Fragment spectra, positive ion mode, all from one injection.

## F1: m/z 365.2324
81.0704 21 <C6H9+>
95.0861 24 <C7H11+>
133.1011 17 <C10H13+>
145.1012 16 <C11H13+>
157.1012 16 <C12H13+>
251.1793 15 <C19H23+>
311.2002 100 <C21H27O2+ loss of 3 H2O>
312.2037 15
329.2107 64 <C21H29O3+ loss of 2 H2O>
365.2326 65 <C21H33O5+ precursor>
Call: Likely formula C21H32O5 ([M+H]+, ion C21H33O5+). Elutes at 3.2 min.
Ranked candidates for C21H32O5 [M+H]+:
0.27 3a,11b,21-Trihydroxy-20-oxo-5b-pregnan-18-al, CC12CCC(O)CC1CCC1C2C(O)CC2(C=O)C(C(=O)CO)CCC12
0.16 Tetrahydrocortisone, CC12CCC(O)CC1CCC1C2C(=O)CC2(C)C1CCC2(O)C(=O)CO
0.05 Tetrahydroaldosterone, CC12CCC(O)CC1CCC1C2C2CC3(C(O)O2)C(C(=O)CO)CCC13
0.52 something else

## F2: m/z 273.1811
133.1017 5 <C10H13+>
168.1384 54 <C10H18NO+>
186.1494 8 <C10H20NO2+ loss of C3H5NO2>
194.1537 11 <C12H20NO+ loss of CH5NO3>
212.1648 11 <C12H22NO2+ loss of CH3NO2>
237.1596 100 <C13H21N2O2+ loss of 2 H2O>
238.1633 7
255.1700 40 <C13H23N2O3+ loss of H2O>
255.2112 7
273.1849 14
Call: Likely formula C13H24N2O4 ([M+H]+, ion C13H25N2O4+). Likely class: Fatty Acyls. Elutes at 3.5 min.

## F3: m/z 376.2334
82.0658 12 <C5H8N+>
110.0605 26 <C6H8NO+>
111.0446 13 <C6H7O2+>
128.0707 48 <C6H10NO2+>
146.0811 36 <C6H12NO3+>
149.1329 18 <C11H17+>
322.2016 38 <C18H28NO4+ loss of 3 H2O>
340.2111 100 <C18H30NO5+ loss of 2 H2O>
358.2221 89 <C18H32NO6+ loss of H2O>
359.2257 11
Call: Likely formula C18H33NO7 ([M+H]+, ion C18H34NO7+). Elutes at 3.6 min.

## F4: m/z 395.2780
107.0858 76 <C8H11+>
121.1011 58 <C9H13+>
133.1013 90 <C10H13+>
147.1163 58 <C11H15+>
159.1167 65 <C12H15+>
315.2316 57 <C21H31O2+ loss of C2H8O3>
323.2366 74 <C23H31O+ loss of H8O4>
341.2478 98 <C23H33O2+ loss of 3 H2O>
359.2577 65 <C23H35O3+ loss of 2 H2O>
395.2812 100 <C23H39O5+ precursor>
Call: Level 4: C23H38O5 | [M+H]+. Elutes at 4.0 min.

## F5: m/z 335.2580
81.0705 87 <C6H9+>
121.1014 68 <C9H13+>
135.1169 78 <C10H15+>
145.1014 80 <C11H13+>
147.1170 100 <C11H15+>
159.1162 69 <C12H15+>
166.0681 76
281.2279 73
299.2374 88 <C21H31O+ loss of 2 H2O>
317.2500 74
Call: Composition C21H35O3+; not identified further. Likely class: Steroids and steroid derivatives. Elutes at 4.1 min.

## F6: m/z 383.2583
121.1013 23 <C9H13+>
147.1165 29 <C11H15+>
159.1163 33 <C12H15+>
169.1005 27 <C13H13+>
171.1168 69 <C13H15+>
173.1327 29 <C13H17+>
250.1122 33
251.1147 42
365.2475 47 <C25H33O2+ loss of H2O>
383.2576 100 <C25H35O3+ precursor>
Call: Composition C25H35O3+; not identified further. Elutes at 4.2 min.

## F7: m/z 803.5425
411.2509 6 <C24H36NaO4+>
413.2662 100 <C24H38NaO4+>
414.2695 22
415.2817 27 <C24H40NaO4+>
Call: Composition C48H76NaO8+; not identified further. Likely class: Steroids and steroid derivatives. Elutes at 5.2 min.

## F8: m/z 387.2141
135.1170 22 <C10H15+>
145.1010 29 <C11H13+>
147.1169 23 <C11H15+>
149.0962 64 <C10H13O+>
163.1116 34 <C11H15O+>
191.1065 21 <C12H15O2+>
369.2029 100 <C21H30NaO4+ loss of H2O>
369.2429 22
369.2802 23
387.2109 36 <C21H32NaO5+ precursor>
Call: Likely formula C21H32O5 ([M+Na]+, ion C21H32NaO5+). Elutes at 5.3 min.
Ranked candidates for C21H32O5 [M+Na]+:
0.38 Tetrahydrocortisone, CC12CCC(O)CC1CCC1C2C(=O)CC2(C)C1CCC2(O)C(=O)CO
0.10 Tetrahydroaldosterone, CC12CCC(O)CC1CCC1C2C2CC3(C(O)O2)C(C(=O)CO)CCC13
0.04 Insignin A, CC(=O)C1COC(O)C2(O)C3CC=C4CC(O)CCC4(C)C3CCC12C
0.48 something else

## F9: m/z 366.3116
81.0454 30 <C4H5N2+>
95.0609 11 <C5H7N2+>
95.0862 4 <C7H11+>
107.0607 15 <C6H7N2+>
124.0871 29 <C6H10N3+>
125.0711 31 <C6H9N2O+>
142.0974 36 <C6H12N3O+>
348.3005 100 <C21H38N3O+ loss of H2O>
349.3040 13
366.3119 50 <C21H40N3O2+ precursor>
Call: Likely formula C21H39N3O2 ([M+H]+, ion C21H40N3O2+). Likely class: Fatty Acyls. Elutes at 5.6 min.
Ranked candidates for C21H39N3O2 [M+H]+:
0.17 CCCCCCCCCCCCCCC(=O)NC(CO)Cc1cnc[nH]1 (in silico)
0.83 something else

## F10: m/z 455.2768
69.0708 10 <C5H9+>
71.0865 9 <C5H11+>
81.0707 10 <C6H9+>
83.0862 10 <C6H11+>
95.0861 10 <C7H11+>
97.1019 9 <C7H13+>
98.9846 42 <H4O4P+>
155.0103 100 <C3H8O5P+>
173.0214 9 <C3H10O6P+>
229.0473 9 <C6H14O7P+>
Call: Likely formula C21H43O8P ([M+H]+, ion C21H44O8P+). Likely class: Glycerophospholipids. Elutes at 6.1 min.

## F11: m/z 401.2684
81.0705 23 <C6H9+>
93.0705 11 <C7H9+>
95.0860 13 <C7H11+>
109.1013 12 <C8H13+>
147.1168 11 <C11H15+>
151.0754 86 <C9H11O2+>
177.0909 23 <C11H13O2+>
191.1065 100 <C12H15O2+>
205.1215 13
383.3318 13
Call: Likely formula C25H36O4 ([M+H]+, ion C25H37O4+). Likely class: Prenol lipids. Elutes at 6.3 min.
Ranked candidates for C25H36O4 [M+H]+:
0.57 11'-carboxy-gamma-tocotrienol, CC(=CCCC1(C)CCc2cc(O)c(C)c(C)c2O1)CCC=C(C)CCC(=O)O
0.43 something else

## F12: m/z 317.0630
81.0338 11 <C5H5O+>
85.0290 10 <C4H5O2+>
97.0287 9 <C5H5O2+>
98.9846 100 <H4O4P+>
109.0286 51 <C6H5O2+>
127.0391 17 <C6H7O3+>
171.0051 14 <C3H8O6P+>
173.0208 21 <C3H10O6P+>
207.0051 36 <C6H8O6P+>
243.0265 9 <C6H12O8P+ loss of C3H6O2>
Call: Composition C9H18O10P+; not identified further. Elutes at 6.6 min.

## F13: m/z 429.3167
95.0858 2 <C7H11+>
107.0858 3 <C8H11+>
115.0369 46 <C3H8NaO3+>
149.0961 12 <C10H13O+>
151.0752 2 <C9H11O2+>
177.1276 2 <C12H17O+>
307.2242 3
337.2702 3
411.3262 5
429.3188 100 <C22H46NaO6+ precursor>
Call: Likely formula C22H46O6 ([M+Na]+, ion C22H46NaO6+). Elutes at 6.8 min.

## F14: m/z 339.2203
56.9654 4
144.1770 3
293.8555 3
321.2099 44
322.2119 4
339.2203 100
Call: Unknown. Elutes at 7.0 min.

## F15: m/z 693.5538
67.0550 7 <C5H7+>
69.0705 8 <C5H9+>
81.0704 11 <C6H9+>
95.0858 12 <C7H11+>
266.2841 6 <C18H36N+>
308.2945 11 <C20H38NO+>
326.3060 25 <C20H40NO2+>
534.5227 6
552.5344 100 <C35H70NO3+>
553.5392 16
Call: Likely formula C37H77N2O7P ([M+H]+, ion C37H78N2O7P+). Likely class: Organic phosphoric acids and derivatives. Elutes at 7.7 min.

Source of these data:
Source: Rattus norvegicus
MS platform: Q Exactive
Study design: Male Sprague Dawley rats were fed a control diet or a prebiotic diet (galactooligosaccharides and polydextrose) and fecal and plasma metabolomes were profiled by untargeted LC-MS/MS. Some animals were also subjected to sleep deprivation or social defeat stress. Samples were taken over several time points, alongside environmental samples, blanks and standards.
Material: feces
Time: time point 4
Sleep: sleep deprivation
Method: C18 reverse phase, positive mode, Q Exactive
Extract: methanol-water methanol-water (1:1)
Treatment: control diet
Latitude and longitude as deposited: 42.06 N, 87.67 W
Strain: Sprague Dawley
Project: ONR Primary - Stool and Plasma
